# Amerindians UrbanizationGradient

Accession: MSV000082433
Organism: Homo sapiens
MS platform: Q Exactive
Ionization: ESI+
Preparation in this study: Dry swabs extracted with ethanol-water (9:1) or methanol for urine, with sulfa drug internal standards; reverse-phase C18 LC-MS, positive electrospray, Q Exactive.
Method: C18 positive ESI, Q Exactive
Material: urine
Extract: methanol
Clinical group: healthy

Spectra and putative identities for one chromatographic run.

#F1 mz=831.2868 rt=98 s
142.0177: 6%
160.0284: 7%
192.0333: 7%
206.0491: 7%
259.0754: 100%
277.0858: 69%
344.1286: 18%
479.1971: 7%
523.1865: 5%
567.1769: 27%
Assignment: Unassigned.

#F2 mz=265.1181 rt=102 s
83.0606: 5% (C4H7N2+ (C9H10O4 lost))
84.0446: 21% (C4H6NO+ (C9H11NO3 lost))
91.0543: 15% (C7H7+ benzyl/tropylium)
101.0711: 4% (C4H9N2O+ (C9H8O3 lost))
129.0660: 13% (C5H9N2O2+ (C8H8O2 lost))
130.0500: 100% (C5H8NO3+ (C8H9NO lost))
131.0535: 2%
136.0758: 16% (C8H10NO+ (C5H7NO3 lost))
147.0765: 12% (C5H11N2O3+ (C8H6O lost))
265.1183: 2% (C13H17N2O4+ precursor)
Assignment: [M+H]+ of Phenylacetylglutamine (C13H16N2O4); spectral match. C(CC(N)=O)C(NC(=O)Cc1ccccc1)C(=O)O. Belongs to Organic acids and derivatives > Carboxylic acids and derivatives.

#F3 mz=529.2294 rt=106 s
84.0446: 11% (C4H6NO+)
91.0543: 8% (C7H7+)
101.0711: 3%
129.0660: 15% (C5H9N2O2+)
130.0500: 100% (C5H8NO3+)
136.0759: 15% (C8H10NO+)
147.0766: 12% (C5H11N2O3+)
247.1078: 5% (C13H15N2O3+)
248.0917: 9% (C13H14NO4+)
265.1182: 27% (C13H17N2O4+)
Assignment: Composition C26H33N4O8+; not identified further. Likely class: Carboxylic acids and derivatives.
Ranked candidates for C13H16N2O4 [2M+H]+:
  Phenylacetylglutamine, NC(=O)CCC(NC(=O)Cc1ccccc1)C(=O)O, p=0.30
  other, p=0.70

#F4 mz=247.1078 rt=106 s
83.0606: 8% (C4H7N2+ (C9H8O3 lost))
84.0446: 83% (C4H6NO+ (C9H9NO2 lost))
85.0286: 35% (C4H5O2+ (C9H10N2O lost))
91.0544: 56% (C7H7+ benzyl/tropylium)
101.0711: 7% (C4H9N2O+ (C9H6O2 lost))
102.0551: 15% (C4H8NO2+ (C9H7NO lost))
129.0659: 20% (C5H9N2O2+ (C8H6O lost))
130.0501: 83% (C5H8NO3+ (C8H7N lost))
136.0759: 100% (C8H10NO+ (C5H5NO2 lost))
187.0968: 5%
Assignment: Best structure, with high confidence: Phenylacetylglutamine, NC(=O)CCC(NC(=O)Cc1ccccc1)C(=O)O (C13H16N2O4, [M+H-H2O]+). Likely class: Carboxylic acids and derivatives.
Ranked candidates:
  Phenylacetylglutamine, NC(=O)CCC(NC(=O)Cc1ccccc1)C(=O)O as [M+H-H2O]+, p=0.90
  Antineoplaston A10, O=C1CCC(NC(=O)Cc2ccccc2)C(=O)N1 as [M+H]+, p=0.07
  other, p=0.03

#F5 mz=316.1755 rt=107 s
60.0813: 20% (C3H10N+)
81.0701: 13% (C6H9+)
85.0286: 90% (C4H5O2+)
102.0915: 98% (C5H12NO+)
109.0649: 21% (C7H9O+)
123.1169: 21% (C9H15+ (C6H11NO6 lost))
137.0598: 71% (C8H9O2+ (C7H17NO4 lost))
211.0967: 20% (C11H15O4+ (C4H11NO2 lost))
257.1018: 18% (C12H17O6+ (C3H9N lost))
316.1756: 100% (C15H26NO6+ precursor)
Assignment: acylcarnitine; CAR 8:2;O2; C15H25NO6; [M+H]+.

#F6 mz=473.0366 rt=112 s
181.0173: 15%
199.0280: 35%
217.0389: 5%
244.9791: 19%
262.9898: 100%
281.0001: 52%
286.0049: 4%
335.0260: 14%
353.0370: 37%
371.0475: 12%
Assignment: No annotation.

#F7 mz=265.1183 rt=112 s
83.0606: 4% (C4H7N2+ (C9H10O4 lost))
84.0446: 20% (C4H6NO+ (C9H11NO3 lost))
85.0286: 4%
91.0543: 15% (C7H7+ benzyl/tropylium)
101.0711: 4% (C4H9N2O+ (C9H8O3 lost))
129.0660: 13% (C5H9N2O2+ (C8H8O2 lost))
130.0500: 100% (C5H8NO3+ (C8H9NO lost))
131.0536: 3%
136.0759: 16% (C8H10NO+ (C5H7NO3 lost))
147.0766: 12% (C5H11N2O3+ (C8H6O lost))
Assignment: [M+H]+, C13H16N2O4, NC(=O)CCC(NC(=O)Cc1ccccc1)C(=O)O, Phenylacetylglutamine [level 2]. Class: Carboxylic acids and derivatives.

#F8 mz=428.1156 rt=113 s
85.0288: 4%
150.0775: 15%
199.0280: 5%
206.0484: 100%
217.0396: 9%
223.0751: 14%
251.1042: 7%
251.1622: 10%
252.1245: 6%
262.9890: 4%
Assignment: No annotation.

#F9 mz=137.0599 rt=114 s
67.0547: 6% (C5H7+ (C3H2O2 lost))
79.0546: 6% (C6H7+ (C2H2O2 lost))
81.0702: 22% (C6H9+ (C2O2 lost))
91.0544: 49% (C7H7+ (CH2O2 lost))
92.0577: 6%
95.0493: 5% (C6H7O+ (C2H2O lost))
109.0650: 19% (C7H9O+ (CO lost))
120.0446: 11%
122.0364: 16% (C7H6O2+•)
137.0599: 100% (C8H9O2+ precursor)
Assignment: Ion C8H9O2+, likely [M+H]+ of C8H8O2; structure open.
Ranked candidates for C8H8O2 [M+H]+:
  4-ethylcyclohexa-3,5-diene-1,2-dione, CCC1=CC(=O)C(=O)C=C1, p=0.05
  3-ethylcyclohexa-3,5-diene-1,2-dione, CCC1=CC=CC(=O)C1=O, p=0.05
  2,6-Dimethylbenzoquinone, CC1=CC(=O)C=C(C)C1=O, p=0.04
  other, p=0.86

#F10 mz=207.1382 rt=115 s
67.0546: 11% (C5H7+ (C8H12O2 lost))
95.0857: 100% (C7H11+ (C6H8O2 lost))
107.0857: 12% (C8H11+ (C5H8O2 lost))
119.0857: 15% (C9H11+ (C4H8O2 lost))
123.0806: 40% (C8H11O+ (C5H8O lost))
147.1170: 10% (C11H15+ (C2H4O2 lost))
149.0963: 45% (C10H13O+ (C3H6O lost))
161.1326: 13% (C12H17+ (CH2O2 lost))
189.1275: 14% (C13H17O+ (H2O lost))
207.1382: 17% (C13H19O2+ precursor)
Assignment: Composition C13H19O2+; not identified further.

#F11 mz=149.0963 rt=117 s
91.0543: 16% (C7H7+ (C3H6O lost))
93.0700: 23% (C7H9+ (C3H4O lost))
105.0700: 14% (C8H9+ (C2H4O lost))
107.0856: 14% (C8H11+ (C2H2O lost))
121.0649: 16% (C8H9O+ (C2H4 lost))
121.1013: 26% (C9H13+ (CO lost))
122.0195: 18%
131.0855: 14% (C10H11+ (H2O lost))
132.0445: 16%
149.0964: 100% (C10H13O+ precursor)
Assignment: Composition C10H13O+; not identified further.

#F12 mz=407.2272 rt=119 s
95.0857: 11% (C7H11+)
99.0806: 9% (C6H11O+)
107.0855: 14% (C8H11+)
109.1014: 15% (C8H13+)
121.1013: 31% (C9H13+)
177.1640: 100% (C13H21+)
195.1011: 9% (C11H15O3+)
195.1746: 18% (C13H23O+)
213.1854: 11% (C13H25O2+ (C6H10O7 lost))
217.0327: 15%
Assignment: Ion C19H35O9+, likely [M+H]+ of C19H34O9; structure open.

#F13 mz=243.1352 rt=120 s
84.0446: 67% (C4H6NO+ (C7H13NO3 lost))
86.0967: 100% (C5H12N+ (C6H7NO4 lost))
102.0915: 22% (C5H12NO+ (C6H7NO3 lost))
123.1170: 9% (C9H15+ (C2H4N2O4 lost))
132.1021: 66% (C6H14NO2+ (C5H5NO2 lost))
161.0964: 12%
179.1068: 8%
189.0913: 7%
197.1287: 57% (C10H17N2O2+ (CH2O2 lost))
243.1356: 10% (C11H19N2O4+ precursor)
Assignment: Ion C11H19N2O4+, likely [M+H]+ of C11H18N2O4; structure open. Likely class: Carboxylic acids and derivatives.
Ranked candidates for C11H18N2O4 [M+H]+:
  Pyroglutamylleucine, CC(C)CC(NC(=O)C1CCC(=O)N1)C(=O)O, p=0.13
  CC(C)CC1NC(=O)C(CCC(=O)O)NC1=O, p=0.03
  other, p=0.84

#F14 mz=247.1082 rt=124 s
60.0449: 44%
83.0607: 7% (C4H7N2+ (C9H8O3 lost))
84.0446: 68% (C4H6NO+ (C9H9NO2 lost))
91.0543: 100% (C7H7+ (C6H8N2O3 lost))
102.0550: 9%
129.0659: 64% (C5H9N2O2+ (C8H6O lost))
130.0501: 17%
136.0759: 79% (C8H10NO+ (C5H5NO2 lost))
206.0790: 26%
228.1596: 6%
Assignment: Level 3: C13H14N2O3 | [M+H]+ | Antineoplaston A10 or isomer | O=C1NC(=O)CCC1NC(=O)Cc1ccccc1. Class: Carboxylic acids and derivatives.

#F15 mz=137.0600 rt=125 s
67.0547: 19% (C5H7+ (C3H2O2 lost))
79.0545: 22% (C6H7+ (C2H2O2 lost))
81.0701: 100% (C6H9+ (C2O2 lost))
91.0544: 97% (C7H7+ (CH2O2 lost))
92.0577: 10%
93.0700: 24% (C7H9+ (CO2 lost))
95.0492: 8% (C6H7O+ (C2H2O lost))
109.0649: 85% (C7H9O+ (CO lost))
119.0493: 31% (C8H7O+ (H2O lost))
137.0599: 56% (C8H9O2+ precursor)
Assignment: Ion C8H9O2+, likely [M+H]+ of C8H8O2; structure open.
Ranked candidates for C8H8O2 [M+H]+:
  4-ethylcyclohexa-3,5-diene-1,2-dione, CCC1=CC(=O)C(=O)C=C1, p=0.05
  3-ethylcyclohexa-3,5-diene-1,2-dione, CCC1=CC=CC(=O)C1=O, p=0.05
  2,6-Dimethylbenzoquinone, CC1=CC(=O)C=C(C)C1=O, p=0.04
  other, p=0.86

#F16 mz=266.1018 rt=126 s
84.0446: 29% (C4H6NO+ (C9H10O4 lost))
91.0543: 35% (C7H7+ benzyl/tropylium)
102.0551: 19% (C4H8NO2+ (C9H8O3 lost))
129.0659: 2%
130.0500: 100% (C5H8NO3+ (C8H8O2 lost))
131.0534: 4%
136.0758: 3%
147.0765: 2%
148.0605: 31% (C5H10NO4+ (C8H6O lost))
220.0971: 3% (C12H14NO3+ (CH2O2 lost))
Assignment: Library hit: N-Phenylacetylglutamic acid; C13H15NO5; [M+H]+; C(=O)(O)C(CCC(=O)O)NC(=O)Cc1ccccc1. Compound class: Organic acids and derivatives / Carboxylic acids and derivatives.

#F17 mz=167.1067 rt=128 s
57.0340: 16% (C3H5O+ (C7H10O lost))
79.0545: 28% (C6H7+ (C4H8O2 lost))
84.9599: 32%
93.0700: 30% (C7H9+ (C3H6O2 lost))
105.0700: 16% (C8H9+ (C2H6O2 lost))
107.0856: 100% (C8H11+ (C2H4O2 lost))
121.1013: 37% (C9H13+ (CH2O2 lost))
131.0856: 9% (C10H11+ (2 H2O lost))
149.0963: 52% (C10H13O+ (H2O lost))
167.1068: 17% (C10H15O2+ precursor)
Assignment: Composition C10H15O2+; not identified further. May be an in-source fragment.

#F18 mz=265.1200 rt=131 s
84.0446: 22% (C4H6NO+ (C9H11NO3 lost))
91.0544: 21% (C7H7+ (C6H10N2O4 lost))
95.0856: 11%
129.0659: 10% (C5H9N2O2+ (C8H8O2 lost))
130.0500: 100% (C5H8NO3+ (C8H9NO lost))
136.0758: 11% (C8H10NO+ (C5H7NO3 lost))
137.0962: 22%
147.0764: 9% (C5H11N2O3+ (C8H6O lost))
148.0605: 9%
165.0912: 12%
Assignment: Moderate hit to Phenylacetylglutamine, NC(=O)CCC(NC(=O)Cc1ccccc1)C(=O)O; C13H16N2O4 as [M+H]+. The formula is firmer than the structure. (Carboxylic acids and derivatives)

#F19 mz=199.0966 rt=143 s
74.0968: 22%
91.0544: 30% (C7H7+ (C3H8O4 lost))
93.0700: 50% (C7H9+ (C3H6O4 lost))
107.0492: 20% (C7H7O+ (C3H8O3 lost))
107.0857: 22% (C8H11+ (C2H4O4 lost))
117.0700: 32% (C9H9+ (CH6O4 lost))
135.0806: 100% (C9H11O+ (CH2O2 + H2O lost))
153.0912: 20% (C9H13O2+ (CH2O2 lost))
163.0756: 83% (C10H11O2+ (2 H2O lost))
199.0971: 24% (C10H15O4+ precursor)
Assignment: Ion C10H15O4+, likely [M+H]+ of C10H14O4; structure open.

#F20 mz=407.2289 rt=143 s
81.0701: 14% (C6H9+)
95.0856: 29% (C7H11+)
107.0856: 21% (C8H11+)
109.1012: 12% (C8H13+)
121.1013: 31% (C9H13+)
135.1170: 10% (C10H15+)
177.1640: 100% (C13H21+)
195.1745: 57% (C13H23O+)
213.1854: 11% (C13H25O2+ (C6H10O7 lost))
231.1957: 20% (C13H27O3+ (C6H8O6 lost))
Assignment: Ion C19H35O9+, likely [M+H]+ of C19H34O9; structure open.

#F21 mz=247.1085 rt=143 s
83.0606: 5% (C4H7N2+ (C9H8O3 lost))
84.0446: 53% (C4H6NO+ (C9H9NO2 lost))
91.0543: 100% (C7H7+ (C6H8N2O3 lost))
102.0550: 10%
124.0870: 8%
129.0659: 75% (C5H9N2O2+ (C8H6O lost))
130.0501: 15%
135.0806: 4%
136.0759: 42% (C8H10NO+ (C5H5NO2 lost))
202.0859: 7%
Assignment: Tentative: Antineoplaston A10 (C13H14N2O3, [M+H]+), O=C(Cc1ccccc1)NC1CCC(=O)NC1=O, or a close isomer. Class: Organic acids and derivatives > Carboxylic acids and derivatives.

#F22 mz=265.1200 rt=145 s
83.0606: 4% (C4H7N2+ (C9H10O4 lost))
84.0446: 20% (C4H6NO+ (C9H11NO3 lost))
91.0543: 15% (C7H7+ benzyl/tropylium)
101.0711: 3% (C4H9N2O+ (C9H8O3 lost))
120.0809: 4%
129.0660: 12% (C5H9N2O2+ (C8H8O2 lost))
130.0500: 100% (C5H8NO3+ (C8H9NO lost))
136.0759: 16% (C8H10NO+ (C5H7NO3 lost))
147.0766: 12% (C5H11N2O3+ (C8H6O lost))
151.0755: 4%
Assignment: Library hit: Phenylacetylglutamine; C13H16N2O4; [M+H]+; NC(=O)CCC(NC(=O)Cc1ccccc1)C(=O)O. Belongs to Carboxylic acids and derivatives.

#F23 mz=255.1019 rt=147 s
95.0493: 3%
95.0858: 2%
105.0337: 66% (C7H5O+ benzoyl)
167.1069: 4%
177.0548: 11% (C10H9O3+ (C6H6 lost))
194.0727: 5%
209.0964: 100% (C15H13O+ (CH2O2 lost))
210.0996: 7%
219.1382: 3%
255.1012: 15% (C16H15O3+ precursor)
Assignment: [M+H]+, C16H14O3, CC(C(=O)O)c1cccc(C(=O)c2ccccc2)c1, Ketoprofen [level 2]. (Benzenoids / Benzene and substituted derivatives)

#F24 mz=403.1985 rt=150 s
133.1013: 35% (C10H13+)
147.1171: 24% (C11H15+)
149.0964: 30% (C10H13O+)
153.0912: 61% (C9H13O2+)
165.1279: 22%
173.1326: 29% (C13H17+)
191.1432: 72% (C13H19O+)
209.1539: 100% (C13H21O2+ (C6H10O7 lost))
227.1280: 21%
227.1643: 69% (C13H23O3+ (C6H8O6 lost))
Assignment: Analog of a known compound (CC(=O)CCC1=C(C)C(OC2OC(CO)C(O)C(O)C2O)C(O)CC1(C)C); mass difference +13.9793, +O -H2. So [M+H]+ of C19H30O9. The scaffold is a hypothesis.

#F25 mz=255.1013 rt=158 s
81.0701: 3%
93.0700: 3% (C7H9+ (C9H6O3 lost))
95.0494: 3% (C6H7O+ (C10H8O2 lost))
105.0336: 67% (C7H5O+ benzoyl)
131.0494: 5% (C9H7O+ (C7H8O2 lost))
177.0549: 11% (C10H9O3+ (C6H6 lost))
194.0727: 5%
209.0964: 100% (C15H13O+ (CH2O2 lost))
210.0997: 7%
255.1004: 14% (C16H15O3+ precursor)
Assignment: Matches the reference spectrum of Ketoprofen. Formula C16H14O3, ion [M+H]+, structure CC(C(=O)O)c1cccc(C(=O)c2ccccc2)c1. Compound class: Benzene and substituted derivatives.

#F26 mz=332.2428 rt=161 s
60.0813: 14% (C3H10N+)
69.0703: 3%
81.0700: 2%
85.0286: 100% (C4H5O2+)
86.0317: 2%
135.1169: 7% (C10H15+ (C7H19NO5 lost))
144.1021: 3%
153.1276: 10% (C10H17O+ (C7H17NO4 lost))
255.1593: 12% (C14H23O4+ (C3H11NO lost))
332.2431: 60% (C17H34NO5+ precursor)
Assignment: CAR 10:0;O, C17H33NO5, [M+H]+; acylcarnitine by its class-specific fragments.

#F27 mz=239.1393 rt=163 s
84.0810: 6% (C5H10N+ (C7H9NO3 lost))
130.0864: 5% (C6H12NO2+ (C6H7NO lost))
134.0965: 100% (C9H12N+ (C3H7NO3 lost))
135.0999: 3%
151.1232: 1%
176.1069: 1%
193.1347: 1%
197.1286: 29% (C10H17N2O2+ (C2H2O lost))
198.1319: 1%
239.1393: 12% (C12H19N2O3+ precursor)
Assignment: Ion C12H19N2O3+, likely [M+H]+ of C12H18N2O3; structure open. Likely class: Carboxylic acids and derivatives.
Ranked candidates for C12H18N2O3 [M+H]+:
  CC(=O)NC(CCCCn1cccc1)C(=O)O (in silico), p=0.13
  CC(=O)c1cccn1CCCCC(N)C(=O)O (in silico), p=0.06
  other, p=0.81

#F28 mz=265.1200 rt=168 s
83.0605: 4% (C4H7N2+ (C9H10O4 lost))
84.0446: 19% (C4H6NO+ (C9H11NO3 lost))
91.0543: 16% (C7H7+ benzyl/tropylium)
101.0711: 3% (C4H9N2O+ (C9H8O3 lost))
129.0659: 12% (C5H9N2O2+ (C8H8O2 lost))
130.0500: 100% (C5H8NO3+ (C8H9NO lost))
131.0535: 2%
136.0758: 15% (C8H10NO+ (C5H7NO3 lost))
147.0765: 11% (C5H11N2O3+ (C8H6O lost))
223.0965: 5%
Assignment: [M+H]+, C13H16N2O4, NC(=O)CCC(NC(=O)Cc1ccccc1)C(=O)O, Phenylacetylglutamine [level 2]. Belongs to Organic acids and derivatives / Carboxylic acids and derivatives.

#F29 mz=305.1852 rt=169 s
95.0857: 6% (C7H11+)
108.0811: 5% (C7H10N+ (C10H15NO3 lost))
124.0759: 6% (C7H10NO+ (C10H15NO2 lost))
138.0916: 13% (C8H12NO+ (C9H13NO2 lost))
166.0866: 22% (C9H12NO2+ (C8H13NO lost))
168.1022: 4%
180.1022: 100% (C10H14NO2+ (C7H11NO lost))
181.1059: 4%
245.1652: 12% (C15H21N2O+ (C2H4O2 lost))
305.1850: 9% (C17H25N2O3+ precursor)
Assignment: Composition C17H25N2O3+; not identified further.

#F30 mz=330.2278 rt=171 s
60.0813: 10% (C3H10N+)
81.0702: 10% (C6H9+)
85.0286: 100% (C4H5O2+)
109.1014: 13% (C8H13+)
123.1170: 11% (C9H15+)
141.1275: 12% (C9H17O+ (C8H15NO4 lost))
157.0499: 7% (C7H9O4+ (C10H23NO lost))
169.1226: 9% (C10H17O2+ (C7H15NO3 lost))
253.1437: 15% (C14H21O4+ (C3H11NO lost))
330.2278: 69% (C17H32NO5+ precursor)
Assignment: [M+H]+ of CAR 10:1;O, C17H31NO5 (rule-based lipid annotation).

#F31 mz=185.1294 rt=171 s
83.0858: 16% (C6H11+ (C3H6N2O2 lost))
84.9600: 31%
100.0759: 7% (C5H10NO+ (C4H7NO lost))
102.9704: 8%
109.0650: 7% (C7H9O+ (C2H8N2O lost))
125.1075: 25% (C7H13N2+ (C2H4O2 lost))
126.0916: 100% (C7H12NO+ (C2H5NO lost))
143.1182: 13% (C7H15N2O+ (C2H2O lost))
143.9971: 7%
185.1289: 20% (C9H17N2O2+ precursor)
Assignment: Ion C9H17N2O2+, likely [M+H]+ of C9H16N2O2; structure open.
Ranked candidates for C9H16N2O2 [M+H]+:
  N-[3-(2-oxopyrrolidin-1-yl)propyl]acetamide, CC(=O)NCCCN1CCCC1=O, p=0.49
  other, p=0.51

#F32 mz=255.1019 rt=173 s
81.0701: 4%
93.0700: 3%
95.0857: 3%
105.0337: 66% (C7H5O+ (C9H10O2 lost))
177.0548: 11% (C10H9O3+ (C6H6 lost))
194.0726: 5%
209.0964: 100% (C15H13O+ (CH2O2 lost))
210.0998: 8%
238.1442: 4%
255.1015: 14% (C16H15O3+ precursor)
Assignment: C16H14O3, [M+H]+: Ketoprofen or an isomer (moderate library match). CC(C(=O)O)c1cccc(C(=O)c2ccccc2)c1. (Benzenoids / Benzene and substituted derivatives)

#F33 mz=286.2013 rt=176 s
55.0548: 1%
60.0813: 11% (C3H10N+)
85.0287: 100% (C4H5O2+)
86.0320: 1%
97.1014: 5% (C7H13+ (C8H15NO4 lost))
125.0963: 3%
144.1022: 2%
227.1283: 13% (C12H19O4+ (C3H9N lost))
286.2014: 43% (C15H28NO4+ precursor)
Assignment: Composition C15H28NO4+; not identified further. Likely class: Fatty Acyls.

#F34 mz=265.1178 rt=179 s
83.0607: 4% (C4H7N2+ (C9H10O4 lost))
84.0447: 20% (C4H6NO+ (C9H11NO3 lost))
91.0545: 16% (C7H7+ (C6H10N2O4 lost))
129.0660: 12% (C5H9N2O2+ (C8H8O2 lost))
130.0502: 100% (C5H8NO3+ (C8H9NO lost))
136.0760: 16% (C8H10NO+ (C5H7NO3 lost))
142.0500: 5%
147.0767: 12% (C5H11N2O3+ (C8H6O lost))
151.0757: 53%
247.1319: 4%
Assignment: C13H16N2O4, [M+H]+: Phenylacetylglutamine or an isomer (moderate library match). NC(=O)CCC(NC(=O)Cc1ccccc1)C(=O)O. Class: Organic acids and derivatives / Carboxylic acids and derivatives.

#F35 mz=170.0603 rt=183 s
95.0128: 1%
115.0544: 11% (C9H7+ (C2HNO lost))
142.0654: 10% (C10H8N+ (CO lost))
170.0603: 100% (C11H8NO+ precursor)
Assignment: Composition C11H8NO+; not identified further.
Ranked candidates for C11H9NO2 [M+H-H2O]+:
  3-amino-2-naphthoic acid, Nc1cc2ccccc2cc1C(=O)O, p=0.26
  other, p=0.74

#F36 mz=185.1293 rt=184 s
83.0858: 13% (C6H11+ (C3H6N2O2 lost))
84.9600: 29%
100.0759: 6% (C5H10NO+ (C4H7NO lost))
102.9705: 7%
109.0651: 8% (C7H9O+ (C2H8N2O lost))
125.1076: 24% (C7H13N2+ (C2H4O2 lost))
126.0916: 100% (C7H12NO+ (C2H5NO lost))
143.1182: 13% (C7H15N2O+ (C2H2O lost))
162.0077: 6%
185.1290: 19% (C9H17N2O2+ precursor)
Assignment: Ion C9H17N2O2+, likely [M+H]+ of C9H16N2O2; structure open.
Ranked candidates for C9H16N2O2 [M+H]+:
  N-[3-(2-oxopyrrolidin-1-yl)propyl]acetamide, CC(=O)NCCCN1CCCC1=O, p=0.49
  other, p=0.51

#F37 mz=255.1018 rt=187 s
95.0493: 4%
105.0337: 66% (C7H5O+ (C9H10O2 lost))
121.0649: 3%
149.1328: 4%
177.0548: 11% (C10H9O3+ (C6H6 lost))
194.0727: 4%
209.0964: 100% (C15H13O+ (CH2O2 lost))
210.0998: 8%
219.1387: 4%
255.1017: 16% (C16H15O3+ precursor)
Assignment: Level 3: C16H14O3 | [M+H]+ | Ketoprofen or isomer | c1ccc(C(C)C(=O)O)cc1C(=O)c1ccccc1. Class: Benzenoids / Benzene and substituted derivatives.

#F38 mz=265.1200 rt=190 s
83.0606: 4% (C4H7N2+ (C9H10O4 lost))
84.0446: 20% (C4H6NO+ (C9H11NO3 lost))
91.0544: 17% (C7H7+ benzyl/tropylium)
129.0659: 11% (C5H9N2O2+ (C8H8O2 lost))
130.0501: 100% (C5H8NO3+ (C8H9NO lost))
136.0759: 16% (C8H10NO+ (C5H7NO3 lost))
147.0766: 12% (C5H11N2O3+ (C8H6O lost))
151.0757: 7%
165.0549: 19%
223.0970: 6%
Assignment: Level 2: Phenylacetylglutamine | C13H16N2O4 | [M+H]+ | C(=O)(O)C(CCC(N)=O)NC(=O)Cc1ccccc1. (Organic acids and derivatives > Carboxylic acids and derivatives)
